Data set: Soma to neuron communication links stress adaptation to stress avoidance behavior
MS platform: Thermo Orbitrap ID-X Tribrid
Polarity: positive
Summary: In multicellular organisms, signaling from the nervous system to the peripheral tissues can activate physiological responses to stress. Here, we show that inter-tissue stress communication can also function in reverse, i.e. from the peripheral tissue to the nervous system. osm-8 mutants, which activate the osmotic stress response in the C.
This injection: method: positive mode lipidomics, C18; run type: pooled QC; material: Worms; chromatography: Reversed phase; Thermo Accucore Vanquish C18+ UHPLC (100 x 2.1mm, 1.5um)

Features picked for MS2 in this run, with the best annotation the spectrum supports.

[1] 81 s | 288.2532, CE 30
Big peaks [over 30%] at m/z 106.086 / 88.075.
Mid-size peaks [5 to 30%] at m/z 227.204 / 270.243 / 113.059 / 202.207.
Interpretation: Main product ions: 106.086 C4H12NO2+, 88.075 C4H10NO+. [M+H]+ of C16H33NO3: Lauryl diethanolamide, CCCCCCCCCCCC(=O)N(CCO)CCO, or an isomer much like it.
Structure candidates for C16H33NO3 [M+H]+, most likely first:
  Lauryl diethanolamide, CCCCCCCCCCCC(=O)N(CCO)CCO (16%)
  not listed (84%)

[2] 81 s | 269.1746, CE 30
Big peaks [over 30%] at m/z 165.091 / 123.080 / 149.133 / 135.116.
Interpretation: Composition C15H25O4+; not identified further.
Structure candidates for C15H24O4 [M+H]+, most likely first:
  methyl 3-acetyloxy-6-methylundeca-6,10-dienoate, C=CCCC=C(C)CCC(CC(=O)OC)OC(C)=O (9%)
  Peribysin B, CC1CCCC2CC3OCC(O)(CO)C34OC4C12C (4%)
  COC(=O)CC(=O)CCC=C(C)CCC1OC1(C)C (3%)
  not listed (84%)

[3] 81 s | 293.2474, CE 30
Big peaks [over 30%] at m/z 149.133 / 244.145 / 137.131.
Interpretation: Fragments: 149.133 C11H17+, 137.131 C10H17+. Composition C19H33O2+; not identified further.

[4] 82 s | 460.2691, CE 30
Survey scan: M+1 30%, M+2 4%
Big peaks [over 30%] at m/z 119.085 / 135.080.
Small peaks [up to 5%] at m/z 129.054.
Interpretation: Fragments: 135.080 C9H11O+, 129.054 C6H9O3+, 119.085 C9H11+. Precursor ion composition C26H38NO6+; no structure assigned.

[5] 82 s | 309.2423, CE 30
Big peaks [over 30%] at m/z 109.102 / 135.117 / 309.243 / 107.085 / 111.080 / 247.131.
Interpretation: Assigned ions: 135.117 C10H15+, 111.080 C7H11O+, 109.102 C8H13+, 107.085 C8H11+. Composition C19H33O3+; not identified further.

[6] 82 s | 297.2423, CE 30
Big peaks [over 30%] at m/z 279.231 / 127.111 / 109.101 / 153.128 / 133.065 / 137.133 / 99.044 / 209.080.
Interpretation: Peaks explained: 279.231 C18H31O2+, 153.128 C10H17O+, 137.133 C10H17+, 133.065 C9H9O+, 127.111 C8H15O+, 109.101 C8H13+. Likely formula C18H32O3 ([M+H]+, ion C18H33O3+).

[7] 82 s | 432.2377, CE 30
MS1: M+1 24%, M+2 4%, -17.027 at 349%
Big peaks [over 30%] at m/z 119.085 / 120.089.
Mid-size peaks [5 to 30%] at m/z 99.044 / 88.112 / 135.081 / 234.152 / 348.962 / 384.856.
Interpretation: Assigned ions: 135.081 C9H11O+, 119.085 C9H11+, 99.044 C5H7O2+, 88.112 C5H14N+. Composition C24H34NO6+; not identified further.

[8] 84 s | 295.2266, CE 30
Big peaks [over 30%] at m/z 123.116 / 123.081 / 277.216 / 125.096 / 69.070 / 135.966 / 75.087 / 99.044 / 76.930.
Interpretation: Fragments: 277.216 C18H29O2+, 123.116 C9H15+, 123.081 C8H11O+. Composition C18H31O3+; not identified further.

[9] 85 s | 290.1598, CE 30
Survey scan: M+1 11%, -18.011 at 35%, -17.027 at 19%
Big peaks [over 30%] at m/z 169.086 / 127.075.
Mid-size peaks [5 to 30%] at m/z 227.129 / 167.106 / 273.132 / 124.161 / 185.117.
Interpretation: Fragment formulas: 273.132 C13H21O6+, 169.086 C9H13O3+, 167.106 C10H15O2+, 127.075 C7H11O2+. Composition C13H24NO6+; not identified further.

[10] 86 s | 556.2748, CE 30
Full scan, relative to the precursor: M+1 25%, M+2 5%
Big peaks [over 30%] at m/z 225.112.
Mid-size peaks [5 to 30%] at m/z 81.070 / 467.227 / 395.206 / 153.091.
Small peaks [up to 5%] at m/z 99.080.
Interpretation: Assigned ions: 467.227 C24H35O9+, 225.112 C12H17O4+, 81.070 C6H9+. Likely formula C27H38O11 ([M+NH4]+, ion C27H42NO11+).
Structure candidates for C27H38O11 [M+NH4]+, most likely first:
  C=CC(=O)OCC(CC)(COCCC(=O)OCC(CC)(COC(=O)C=C)COC(=O)C=C)COC(=O)C=C (46%)
  C=CC(=O)OCCC(=O)OCC(CC)(COCC(CC)(COC(=O)C=C)COC(=O)C=C)COC(=O)C=C (in silico) (4%)
  not listed (50%)

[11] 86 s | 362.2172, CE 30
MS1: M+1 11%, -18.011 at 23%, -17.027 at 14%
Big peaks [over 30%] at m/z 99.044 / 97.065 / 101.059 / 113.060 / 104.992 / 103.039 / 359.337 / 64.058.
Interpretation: Composition C17H32NO7+; not identified further.
Structure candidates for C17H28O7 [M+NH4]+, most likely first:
  [6-oxo-6-(2-prop-2-enoyloxyethoxy)hexyl] 6-hydroxyhexanoate, C=CC(=O)OCCOC(=O)CCCCCOC(=O)CCCCCO (11%)
  C=CC(=O)OCCCOC(C1COC(C)(C)O1)C1COC(C)(C)O1 (4%)
  not listed (85%)

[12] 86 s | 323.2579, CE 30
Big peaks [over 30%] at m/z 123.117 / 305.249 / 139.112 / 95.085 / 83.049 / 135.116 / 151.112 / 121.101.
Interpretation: Main product ions: 139.112 C9H15O+, 123.117 C9H15+, 95.085 C7H11+, 83.049 C5H7O+. Composition C20H35O3+; not identified further.
Structure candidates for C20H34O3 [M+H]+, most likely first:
  CCCc1oc(CCCCCCCCCCC(=O)O)c(C)c1C (28%)
  not listed (72%)
